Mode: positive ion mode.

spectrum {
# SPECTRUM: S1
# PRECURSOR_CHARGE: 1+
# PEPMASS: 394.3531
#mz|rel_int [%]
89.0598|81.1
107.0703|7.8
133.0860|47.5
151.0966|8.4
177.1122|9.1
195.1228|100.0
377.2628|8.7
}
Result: Ion C21H48NO5+, likely [M+NH4]+ of C21H44O5; structure open. Likely class: Organooxygen compounds. (p = 0.98). Eluted at 5.6 min.
Structure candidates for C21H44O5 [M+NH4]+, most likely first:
- 2-[2-[2-(2-tridecoxyethoxy)ethoxy]ethoxy]ethanol, CCCCCCCCCCCCCOCCOCCOCCOCCO, p=0.13
- 2-[2-[2-(2-tridecan-7-yloxyethoxy)ethoxy]ethoxy]ethanol, CCCCCCC(CCCCCC)OCCOCCOCCOCCO, p=0.06
- CCCCCCCCCCCC(C)OCCOCCOCCOCCO (in silico), p=0.04
- something else, p=0.77
Peaks:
- 107.0703 C4H11O3+
- 151.0966 C6H15O4+
- 195.1228 C8H19O5+

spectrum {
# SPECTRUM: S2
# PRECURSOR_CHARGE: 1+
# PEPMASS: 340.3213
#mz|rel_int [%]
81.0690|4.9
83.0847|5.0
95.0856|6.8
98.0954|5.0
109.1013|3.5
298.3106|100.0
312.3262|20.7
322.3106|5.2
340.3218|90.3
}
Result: Composition C21H42NO2+; not identified further. (p = 1.00). Eluted at 5.6 min.
Structure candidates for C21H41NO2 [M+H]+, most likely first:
- N-acetyl-N-methyloctadecanamide, CCCCCCCCCCCCCCCCCC(=O)N(C)C(C)=O, p=0.10
- something else, p=0.90
Peaks:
- 81.0690 C6H9+
- 83.0847 C6H11+
- 95.0856 C7H11+
- 298.3106 C19H40NO+ (C2H2O lost)
- 312.3262 C20H42NO+ (CO lost)
- 322.3106 C21H40NO+ (H2O lost)
- 340.3218 C21H42NO2+ precursor

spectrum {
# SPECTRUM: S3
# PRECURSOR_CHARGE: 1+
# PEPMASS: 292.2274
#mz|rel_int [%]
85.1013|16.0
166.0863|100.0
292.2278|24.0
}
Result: Ion C18H30NO2+, likely [M+H]+ of C18H29NO2; structure open. (p = 0.98). Eluted at 5.6 min.
Structure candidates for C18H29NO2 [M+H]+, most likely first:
- 2-(nonan-2-ylamino)-3-phenylpropanoic acid, CCCCCCCC(C)NC(Cc1ccccc1)C(=O)O, p=0.24
- something else, p=0.76
Peaks:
- 85.1013 C6H13+
- 166.0863 C9H12NO2+
- 292.2278 C18H30NO2+ precursor

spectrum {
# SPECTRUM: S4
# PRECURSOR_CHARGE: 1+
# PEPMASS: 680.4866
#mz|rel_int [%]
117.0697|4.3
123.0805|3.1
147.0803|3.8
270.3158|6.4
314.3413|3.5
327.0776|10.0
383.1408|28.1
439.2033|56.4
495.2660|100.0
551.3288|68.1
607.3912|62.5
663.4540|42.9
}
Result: Not annotated. Eluted at 5.7 min.

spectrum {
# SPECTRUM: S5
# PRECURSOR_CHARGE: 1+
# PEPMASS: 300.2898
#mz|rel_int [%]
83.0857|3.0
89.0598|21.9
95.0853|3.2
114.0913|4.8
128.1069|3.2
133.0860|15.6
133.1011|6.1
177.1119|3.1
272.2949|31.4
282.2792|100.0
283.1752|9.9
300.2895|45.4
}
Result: Composition C18H38NO2+; not identified further. Possibly formed in the source. (p = 0.99). Eluted at 5.7 min.
Peaks:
- 114.0913 C6H12NO+
- 133.1011 C10H13+
- 272.2949 C17H38NO+ (CO lost)
- 282.2792 C18H36NO+ (H2O lost)
- 300.2895 C18H38NO2+ precursor

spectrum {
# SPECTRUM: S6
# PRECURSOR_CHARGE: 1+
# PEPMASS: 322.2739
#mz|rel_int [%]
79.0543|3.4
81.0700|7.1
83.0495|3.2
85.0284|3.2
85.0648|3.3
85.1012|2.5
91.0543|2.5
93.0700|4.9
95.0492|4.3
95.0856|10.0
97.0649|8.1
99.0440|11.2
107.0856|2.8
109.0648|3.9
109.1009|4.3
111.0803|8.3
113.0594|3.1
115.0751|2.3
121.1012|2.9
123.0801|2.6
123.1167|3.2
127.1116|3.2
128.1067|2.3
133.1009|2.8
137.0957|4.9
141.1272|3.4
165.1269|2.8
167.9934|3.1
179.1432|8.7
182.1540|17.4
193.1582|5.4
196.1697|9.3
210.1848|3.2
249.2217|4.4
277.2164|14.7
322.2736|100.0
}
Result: Ion formula probably C20H36NO2+. Another ion of the same compound would help confirm this. (p = 0.64). Eluted at 5.7 min.
Peaks:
- 79.0543 C6H7+
- 81.0700 C6H9+
- 83.0495 C5H7O+
- 85.0284 C4H5O2+
- 85.0648 C5H9O+
- 85.1012 C6H13+
- 91.0543 C7H7+
- 93.0700 C7H9+
- 95.0492 C6H7O+
- 95.0856 C7H11+
- 97.0649 C6H9O+
- 99.0440 C5H7O2+
- 107.0856 C8H11+
- 109.0648 C7H9O+
- 109.1009 C8H13+
- 111.0803 C7H11O+
- 113.0594 C6H9O2+
- 115.0751 C6H11O2+
- 121.1012 C9H13+
- 123.1167 C9H15+
- 127.1116 C8H15O+
- 128.1067 C7H14NO+
- 133.1009 C10H13+
- 137.0957 C9H13O+
- 141.1272 C9H17O+
- 165.1269 C11H17O+
- 179.1432 C12H19O+
- 182.1540 C11H20NO+
- 193.1582 C13H21O+
- 196.1697 C12H22NO+
- 210.1848 C13H24NO+
- 249.2217 C17H29O+ (C3H7NO lost)
- 277.2164 C18H29O2+ (C2H7N lost)
- 322.2736 C20H36NO2+ precursor

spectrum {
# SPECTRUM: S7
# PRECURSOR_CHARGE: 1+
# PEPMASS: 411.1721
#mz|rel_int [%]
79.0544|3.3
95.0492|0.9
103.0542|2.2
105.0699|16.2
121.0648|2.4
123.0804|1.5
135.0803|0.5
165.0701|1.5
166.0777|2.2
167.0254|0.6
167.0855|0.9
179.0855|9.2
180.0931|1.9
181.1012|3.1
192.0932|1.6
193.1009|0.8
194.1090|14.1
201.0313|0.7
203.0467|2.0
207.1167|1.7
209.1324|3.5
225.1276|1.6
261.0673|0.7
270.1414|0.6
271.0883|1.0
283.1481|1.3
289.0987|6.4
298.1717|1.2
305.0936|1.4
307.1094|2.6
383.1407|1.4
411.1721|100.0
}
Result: Ion C24H28O4P+, likely [M+H]+ of C24H27O4P; structure open. Likely class: Organic phosphoric acids and derivatives. (p = 1.00). Eluted at 5.7 min.
Peaks:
- 79.0544 C6H7+
- 95.0492 C6H7O+
- 103.0542 C8H7+
- 105.0699 C8H9+
- 121.0648 C8H9O+
- 165.0701 C13H9+
- 166.0777 C13H10+•
- 167.0855 C13H11+
- 179.0855 C14H11+
- 180.0931 C14H12+•
- 181.1012 C14H13+
- 193.1009 C15H13+
- 194.1090 C15H14+•
- 201.0313 C8H10O4P+
- 203.0467 C8H12O4P+
- 207.1167 C16H15+
- 209.1324 C16H17+
- 225.1276 C16H17O+
- 261.0673 C14H14O3P+
- 283.1481 C22H19+
- 289.0987 C16H18O3P+
- 305.0936 C16H18O4P+
- 307.1094 C16H20O4P+
- 383.1407 C22H24O4P+ (C2H4 lost)
- 411.1721 C24H28O4P+ precursor

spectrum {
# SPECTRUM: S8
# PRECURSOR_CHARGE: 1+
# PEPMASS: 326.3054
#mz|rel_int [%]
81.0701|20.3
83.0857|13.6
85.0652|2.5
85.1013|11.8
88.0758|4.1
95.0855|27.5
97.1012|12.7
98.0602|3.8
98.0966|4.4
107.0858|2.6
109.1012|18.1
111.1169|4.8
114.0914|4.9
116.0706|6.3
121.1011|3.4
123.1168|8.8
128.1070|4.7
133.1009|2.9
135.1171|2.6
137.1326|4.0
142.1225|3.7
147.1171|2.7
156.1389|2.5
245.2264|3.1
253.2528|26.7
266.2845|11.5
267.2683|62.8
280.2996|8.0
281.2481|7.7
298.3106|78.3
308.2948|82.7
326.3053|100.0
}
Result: Ion C20H40NO2+, likely [M+H]+ of C20H39NO2; structure open. (p = 0.86). Eluted at 5.7 min.
Peaks:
- 81.0701 C6H9+
- 83.0857 C6H11+
- 85.1013 C6H13+
- 88.0758 C4H10NO+
- 95.0855 C7H11+
- 97.1012 C7H13+
- 98.0602 C5H8NO+
- 98.0966 C6H12N+
- 109.1012 C8H13+
- 111.1169 C8H15+
- 114.0914 C6H12NO+
- 116.0706 C5H10NO2+
- 121.1011 C9H13+
- 123.1168 C9H15+
- 128.1070 C7H14NO+
- 137.1326 C10H17+
- 142.1225 C8H16NO+
- 253.2528 C17H33O+ (C3H7NO lost)
- 266.2845 C18H36N+ (C2H4O2 lost)
- 267.2683 C18H35O+ (C2H5NO lost)
- 280.2996 C19H38N+ (CH2O2 lost)
- 281.2481 C18H33O2+ (C2H7N lost)
- 298.3106 C19H40NO+ (CO lost)
- 308.2948 C20H38NO+ (H2O lost)
- 326.3053 C20H40NO2+ precursor

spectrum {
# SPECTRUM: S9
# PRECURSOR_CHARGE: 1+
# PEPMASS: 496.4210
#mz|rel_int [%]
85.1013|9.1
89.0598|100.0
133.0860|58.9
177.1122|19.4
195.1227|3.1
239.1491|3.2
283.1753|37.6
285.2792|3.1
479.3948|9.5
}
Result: Ion C26H58NO7+, likely [M+NH4]+ of C26H54O7; structure open. Likely class: Organooxygen compounds. (p = 0.91). Eluted at 5.7 min.
Structure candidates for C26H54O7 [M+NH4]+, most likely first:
- 3,6,9,12,15,18-Hexaoxadotriacontan-1-ol, CCCCCCCCCCCCCCOCCOCCOCCOCCOCCOCCO, p=0.30
- CCCCCCCCCCCCC(C)OCCOCCOCCOCCOCCOCCO (in silico), p=0.07
- something else, p=0.63
Peaks:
- 85.1013 C6H13+
- 283.1753 C12H27O7+
- 479.3948 C26H55O7+ (NH3 lost)

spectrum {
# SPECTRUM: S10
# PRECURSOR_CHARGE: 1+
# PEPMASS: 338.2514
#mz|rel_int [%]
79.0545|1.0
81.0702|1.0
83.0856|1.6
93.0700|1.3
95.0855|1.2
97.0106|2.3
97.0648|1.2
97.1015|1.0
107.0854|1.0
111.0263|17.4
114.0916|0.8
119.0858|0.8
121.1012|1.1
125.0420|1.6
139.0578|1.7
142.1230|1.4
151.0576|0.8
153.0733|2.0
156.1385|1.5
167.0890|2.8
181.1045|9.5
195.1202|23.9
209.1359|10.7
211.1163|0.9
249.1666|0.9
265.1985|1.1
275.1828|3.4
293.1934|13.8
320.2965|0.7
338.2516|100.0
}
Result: Composition C20H36NOS+; not identified further. (p = 1.00). Eluted at 5.7 min.
Peaks:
- 79.0545 C6H7+
- 81.0702 C6H9+
- 83.0856 C6H11+
- 93.0700 C7H9+
- 95.0855 C7H11+
- 97.0106 C5H5S+
- 97.0648 C6H9O+
- 97.1015 C7H13+
- 107.0854 C8H11+
- 111.0263 C6H7S+
- 121.1012 C9H13+
- 125.0420 C7H9S+
- 139.0578 C8H11S+
- 142.1230 C8H16NO+
- 153.0733 C9H13S+
- 156.1385 C9H18NO+
- 167.0890 C10H15S+
- 181.1045 C11H17S+
- 195.1202 C12H19S+
- 209.1359 C13H21S+
- 265.1985 C17H29S+ (C3H7NO lost)
- 275.1828 C18H27S+ (C2H9NO lost)
- 293.1934 C18H29OS+ (C2H7N lost)
- 338.2516 C20H36NOS+ precursor

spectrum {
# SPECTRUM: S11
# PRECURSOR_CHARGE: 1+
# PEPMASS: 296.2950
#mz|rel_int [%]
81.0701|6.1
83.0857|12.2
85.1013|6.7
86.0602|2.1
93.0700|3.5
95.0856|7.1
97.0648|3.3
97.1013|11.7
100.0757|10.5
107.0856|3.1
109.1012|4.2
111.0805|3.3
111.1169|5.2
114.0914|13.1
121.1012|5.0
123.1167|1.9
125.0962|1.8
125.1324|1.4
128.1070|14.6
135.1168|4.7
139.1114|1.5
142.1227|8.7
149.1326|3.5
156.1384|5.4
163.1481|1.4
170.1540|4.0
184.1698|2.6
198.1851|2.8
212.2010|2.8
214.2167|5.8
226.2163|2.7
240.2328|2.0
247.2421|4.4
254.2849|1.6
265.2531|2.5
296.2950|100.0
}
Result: Ion C19H38NO+, likely [M+H]+ of C19H37NO; structure open. (p = 0.79). Eluted at 5.7 min.
Peaks:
- 81.0701 C6H9+
- 83.0857 C6H11+
- 85.1013 C6H13+
- 86.0602 C4H8NO+
- 93.0700 C7H9+
- 95.0856 C7H11+
- 97.0648 C6H9O+
- 97.1013 C7H13+
- 100.0757 C5H10NO+
- 107.0856 C8H11+
- 109.1012 C8H13+
- 111.0805 C7H11O+
- 111.1169 C8H15+
- 114.0914 C6H12NO+
- 121.1012 C9H13+
- 123.1167 C9H15+
- 125.0962 C8H13O+
- 125.1324 C9H17+
- 128.1070 C7H14NO+
- 135.1168 C10H15+
- 139.1114 C9H15O+
- 142.1227 C8H16NO+
- 149.1326 C11H17+
- 156.1384 C9H18NO+
- 170.1540 C10H20NO+
- 184.1698 C11H22NO+
- 198.1851 C12H24NO+ (C7H14 lost)
- 212.2010 C13H26NO+ (C6H12 lost)
- 214.2167 C13H28NO+ (C6H10 lost)
- 226.2163 C14H28NO+ (C5H10 lost)
- 240.2328 C15H30NO+ (C4H8 lost)
- 247.2421 C18H31+ (CH7NO lost)
- 254.2849 C17H36N+ (C2H2O lost)
- 265.2531 C18H33O+ (CH5N lost)
- 296.2950 C19H38NO+ precursor

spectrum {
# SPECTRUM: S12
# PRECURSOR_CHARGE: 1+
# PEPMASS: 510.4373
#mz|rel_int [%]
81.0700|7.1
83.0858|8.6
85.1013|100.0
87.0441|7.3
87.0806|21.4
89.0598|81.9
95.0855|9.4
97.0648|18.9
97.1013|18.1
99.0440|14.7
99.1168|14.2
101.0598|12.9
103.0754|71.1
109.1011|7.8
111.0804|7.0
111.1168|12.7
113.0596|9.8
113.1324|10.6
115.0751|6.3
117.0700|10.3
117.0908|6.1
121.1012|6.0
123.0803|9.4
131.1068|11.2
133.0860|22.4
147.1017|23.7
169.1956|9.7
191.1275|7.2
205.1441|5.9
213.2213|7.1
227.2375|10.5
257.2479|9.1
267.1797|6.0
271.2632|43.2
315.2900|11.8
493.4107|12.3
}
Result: Ion C27H60NO7+, likely [M+NH4]+ of C27H56O7; structure open. Likely class: Organooxygen compounds. (p = 1.00). Eluted at 5.8 min.
Peaks:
- 81.0700 C6H9+
- 83.0858 C6H11+
- 85.1013 C6H13+
- 87.0441 C4H7O2+
- 87.0806 C5H11O+
- 95.0855 C7H11+
- 97.0648 C6H9O+
- 97.1013 C7H13+
- 99.0440 C5H7O2+
- 99.1168 C7H15+
- 101.0598 C5H9O2+
- 103.0754 C5H11O2+
- 109.1011 C8H13+
- 111.0804 C7H11O+
- 111.1168 C8H15+
- 113.0596 C6H9O2+
- 113.1324 C8H17+
- 115.0751 C6H11O2+
- 117.0700 C9H9+
- 117.0908 C6H13O2+
- 121.1012 C9H13+
- 131.1068 C7H15O2+
- 147.1017 C7H15O3+
- 169.1956 C12H25+
- 191.1275 C9H19O4+
- 205.1441 C10H21O4+
- 213.2213 C14H29O+
- 227.2375 C15H31O+
- 257.2479 C16H33O2+
- 267.1797 C12H27O6+
- 271.2632 C17H35O2+
- 493.4107 C27H57O7+ (NH3 lost)

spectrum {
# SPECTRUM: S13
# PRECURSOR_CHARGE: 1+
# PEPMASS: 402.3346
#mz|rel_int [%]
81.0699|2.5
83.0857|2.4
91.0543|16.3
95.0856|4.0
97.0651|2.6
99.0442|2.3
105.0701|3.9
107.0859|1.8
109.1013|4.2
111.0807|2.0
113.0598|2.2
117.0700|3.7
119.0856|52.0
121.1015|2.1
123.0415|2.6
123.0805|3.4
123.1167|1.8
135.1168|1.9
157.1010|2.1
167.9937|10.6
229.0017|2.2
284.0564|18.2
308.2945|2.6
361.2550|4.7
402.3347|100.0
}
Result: Composition C24H45NNaO2+; not identified further. Another ion of the same compound would help confirm this. (p = 0.93). Eluted at 5.8 min.
Peaks:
- 81.0699 C6H9+
- 83.0857 C6H11+
- 91.0543 C7H7+
- 95.0856 C7H11+
- 97.0651 C6H9O+
- 99.0442 C5H7O2+
- 105.0701 C8H9+
- 109.1013 C8H13+
- 113.0598 C6H9O2+
- 117.0700 C9H9+
- 119.0856 C9H11+
- 121.1015 C9H13+
- 123.0415 C5H8NaO2+
- 308.2945 C20H38NO+ (C4H7NaO lost)
- 402.3347 C24H45NNaO2+ precursor

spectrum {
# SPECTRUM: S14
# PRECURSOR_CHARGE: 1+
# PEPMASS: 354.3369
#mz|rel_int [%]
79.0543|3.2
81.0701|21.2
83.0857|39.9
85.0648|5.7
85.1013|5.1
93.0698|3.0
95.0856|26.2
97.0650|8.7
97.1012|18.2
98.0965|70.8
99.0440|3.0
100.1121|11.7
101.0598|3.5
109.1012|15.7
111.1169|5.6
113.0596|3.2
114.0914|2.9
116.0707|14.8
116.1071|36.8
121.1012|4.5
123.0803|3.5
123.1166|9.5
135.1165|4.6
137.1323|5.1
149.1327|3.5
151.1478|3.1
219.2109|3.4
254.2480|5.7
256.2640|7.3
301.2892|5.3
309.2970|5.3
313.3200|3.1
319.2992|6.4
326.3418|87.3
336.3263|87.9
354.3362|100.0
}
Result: Ion C22H44NO2+, likely [M+H]+ of C22H43NO2; structure open. (p = 0.85). Eluted at 5.8 min.
Peaks:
- 81.0701 C6H9+
- 83.0857 C6H11+
- 85.0648 C5H9O+
- 85.1013 C6H13+
- 95.0856 C7H11+
- 97.0650 C6H9O+
- 97.1012 C7H13+
- 98.0965 C6H12N+
- 100.1121 C6H14N+
- 109.1012 C8H13+
- 111.1169 C8H15+
- 116.0707 C5H10NO2+
- 116.1071 C6H14NO+
- 121.1012 C9H13+
- 123.1166 C9H15+
- 135.1165 C10H15+
- 137.1323 C10H17+
- 254.2480 C16H32NO+
- 256.2640 C16H34NO+ (C6H10O lost)
- 301.2892 C22H37+ (2 H2O + NH3 lost)
- 319.2992 C22H39O+ (H2O + NH3 lost)
- 326.3418 C21H44NO+ (CO lost)
- 336.3263 C22H42NO+ (H2O lost)
- 354.3362 C22H44NO2+ precursor

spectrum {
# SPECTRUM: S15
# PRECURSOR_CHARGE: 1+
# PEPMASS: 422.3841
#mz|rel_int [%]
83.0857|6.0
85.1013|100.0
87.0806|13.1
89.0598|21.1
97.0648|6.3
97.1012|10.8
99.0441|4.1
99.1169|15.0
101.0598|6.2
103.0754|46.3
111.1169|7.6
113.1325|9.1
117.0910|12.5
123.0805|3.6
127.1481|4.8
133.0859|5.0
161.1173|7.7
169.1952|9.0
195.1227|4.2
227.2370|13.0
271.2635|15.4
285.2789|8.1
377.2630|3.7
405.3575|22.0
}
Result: Ion C23H52NO5+, likely [M+NH4]+ of C23H48O5; structure open. Likely class: Organooxygen compounds. (p = 0.92). Eluted at 5.8 min.
Structure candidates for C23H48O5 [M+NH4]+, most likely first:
- CCCCCCCCCCCCOCCOCC(C)OCC(C)OCC(C)O (in silico), p=0.17
- something else, p=0.83
Peaks:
- 83.0857 C6H11+
- 85.1013 C6H13+
- 87.0806 C5H11O+
- 97.0648 C6H9O+
- 97.1012 C7H13+
- 99.0441 C5H7O2+
- 99.1169 C7H15+
- 101.0598 C5H9O2+
- 103.0754 C5H11O2+
- 111.1169 C8H15+
- 113.1325 C8H17+
- 117.0910 C6H13O2+
- 127.1481 C9H19+
- 161.1173 C8H17O3+
- 169.1952 C12H25+
- 195.1227 C8H19O5+
- 227.2370 C15H31O+
- 405.3575 C23H49O5+ (NH3 lost)

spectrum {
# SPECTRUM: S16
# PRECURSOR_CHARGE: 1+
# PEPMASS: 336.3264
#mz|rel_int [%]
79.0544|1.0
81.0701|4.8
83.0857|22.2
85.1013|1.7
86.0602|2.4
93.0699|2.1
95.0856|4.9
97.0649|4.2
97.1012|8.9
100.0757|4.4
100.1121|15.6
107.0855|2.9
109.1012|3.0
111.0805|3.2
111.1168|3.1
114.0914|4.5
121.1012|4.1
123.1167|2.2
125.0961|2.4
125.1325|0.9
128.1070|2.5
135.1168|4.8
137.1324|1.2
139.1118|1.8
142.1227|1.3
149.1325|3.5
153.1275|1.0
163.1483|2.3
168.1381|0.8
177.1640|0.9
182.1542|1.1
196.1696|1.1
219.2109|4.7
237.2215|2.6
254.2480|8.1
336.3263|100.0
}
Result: Ion formula probably C22H42NO+. (p = 0.75). Eluted at 5.8 min.
Peaks:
- 79.0544 C6H7+
- 81.0701 C6H9+
- 83.0857 C6H11+
- 85.1013 C6H13+
- 86.0602 C4H8NO+
- 93.0699 C7H9+
- 95.0856 C7H11+
- 97.0649 C6H9O+
- 97.1012 C7H13+
- 100.0757 C5H10NO+
- 100.1121 C6H14N+
- 107.0855 C8H11+
- 109.1012 C8H13+
- 111.0805 C7H11O+
- 111.1168 C8H15+
- 114.0914 C6H12NO+
- 121.1012 C9H13+
- 123.1167 C9H15+
- 125.0961 C8H13O+
- 125.1325 C9H17+
- 128.1070 C7H14NO+
- 135.1168 C10H15+
- 137.1324 C10H17+
- 139.1118 C9H15O+
- 142.1227 C8H16NO+
- 149.1325 C11H17+
- 153.1275 C10H17O+
- 163.1483 C12H19+
- 182.1542 C11H20NO+
- 196.1696 C12H22NO+
- 219.2109 C16H27+
- 237.2215 C16H29O+ (C6H13N lost)
- 254.2480 C16H32NO+ (C6H10 lost)
- 336.3263 C22H42NO+ precursor

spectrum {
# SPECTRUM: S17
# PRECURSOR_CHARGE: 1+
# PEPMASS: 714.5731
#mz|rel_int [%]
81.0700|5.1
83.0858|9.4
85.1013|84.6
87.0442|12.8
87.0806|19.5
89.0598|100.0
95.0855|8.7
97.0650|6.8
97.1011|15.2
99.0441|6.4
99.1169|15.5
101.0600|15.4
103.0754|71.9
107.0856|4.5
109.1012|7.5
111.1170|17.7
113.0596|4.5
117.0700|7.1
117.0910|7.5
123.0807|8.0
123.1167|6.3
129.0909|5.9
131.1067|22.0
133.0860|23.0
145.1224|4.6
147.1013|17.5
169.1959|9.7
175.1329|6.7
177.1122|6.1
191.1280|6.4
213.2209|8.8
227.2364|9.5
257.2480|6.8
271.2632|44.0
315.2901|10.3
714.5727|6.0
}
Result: Ion C37H80NO11+, likely [M+NH4]+ of C37H76O11; structure open. Likely class: Organooxygen compounds. (p = 0.99). Eluted at 5.9 min.
Structure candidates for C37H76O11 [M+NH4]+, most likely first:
- CCCCCCCCCCCCOCC(C)OCC(C)OCC(C)OCC(C)OCC(C)OCCOCCOCCOCCOCCO, p=0.14
- something else, p=0.86
Peaks:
- 81.0700 C6H9+
- 83.0858 C6H11+
- 85.1013 C6H13+
- 87.0442 C4H7O2+
- 87.0806 C5H11O+
- 95.0855 C7H11+
- 97.0650 C6H9O+
- 97.1011 C7H13+
- 99.0441 C5H7O2+
- 99.1169 C7H15+
- 101.0600 C5H9O2+
- 103.0754 C5H11O2+
- 107.0856 C8H11+
- 109.1012 C8H13+
- 111.1170 C8H15+
- 113.0596 C6H9O2+
- 117.0700 C9H9+
- 117.0910 C6H13O2+
- 123.1167 C9H15+
- 129.0909 C7H13O2+
- 131.1067 C7H15O2+
- 145.1224 C8H17O2+
- 147.1013 C7H15O3+
- 169.1959 C12H25+
- 175.1329 C9H19O3+
- 191.1280 C9H19O4+
- 213.2209 C14H29O+
- 227.2364 C15H31O+
- 257.2480 C16H33O2+
- 271.2632 C17H35O2+
- 315.2901 C19H39O3+
- 714.5727 C37H80NO11+ precursor

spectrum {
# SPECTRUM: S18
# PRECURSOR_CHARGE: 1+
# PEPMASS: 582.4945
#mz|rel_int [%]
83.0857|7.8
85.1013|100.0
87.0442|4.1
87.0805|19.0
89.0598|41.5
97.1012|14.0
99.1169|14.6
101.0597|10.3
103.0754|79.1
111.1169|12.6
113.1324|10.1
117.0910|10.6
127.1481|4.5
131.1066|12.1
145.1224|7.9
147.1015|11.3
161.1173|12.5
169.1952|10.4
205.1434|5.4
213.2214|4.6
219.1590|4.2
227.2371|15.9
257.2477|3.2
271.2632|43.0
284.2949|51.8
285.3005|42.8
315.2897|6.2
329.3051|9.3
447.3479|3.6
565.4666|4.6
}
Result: Composition C31H68NO8+; not identified further. Likely class: Organooxygen compounds. (p = 0.98). Eluted at 5.9 min.
Peaks:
- 83.0857 C6H11+
- 85.1013 C6H13+
- 87.0442 C4H7O2+
- 87.0805 C5H11O+
- 97.1012 C7H13+
- 99.1169 C7H15+
- 101.0597 C5H9O2+
- 103.0754 C5H11O2+
- 111.1169 C8H15+
- 113.1324 C8H17+
- 117.0910 C6H13O2+
- 127.1481 C9H19+
- 131.1066 C7H15O2+
- 145.1224 C8H17O2+
- 147.1015 C7H15O3+
- 161.1173 C8H17O3+
- 169.1952 C12H25+
- 205.1434 C10H21O4+
- 213.2214 C14H29O+
- 219.1590 C11H23O4+
- 227.2371 C15H31O+
- 271.2632 C17H35O2+
- 284.2949 C18H38NO+
- 315.2897 C19H39O3+
- 565.4666 C31H65O8+ (NH3 lost)

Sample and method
Organism: Marinobacter
Mass spectrometer: Q Exactive
Preparation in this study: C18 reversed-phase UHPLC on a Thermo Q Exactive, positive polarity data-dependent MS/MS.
Treatment: iron 3 mM
Study: Bacterial inhibitory zone exp 20190118
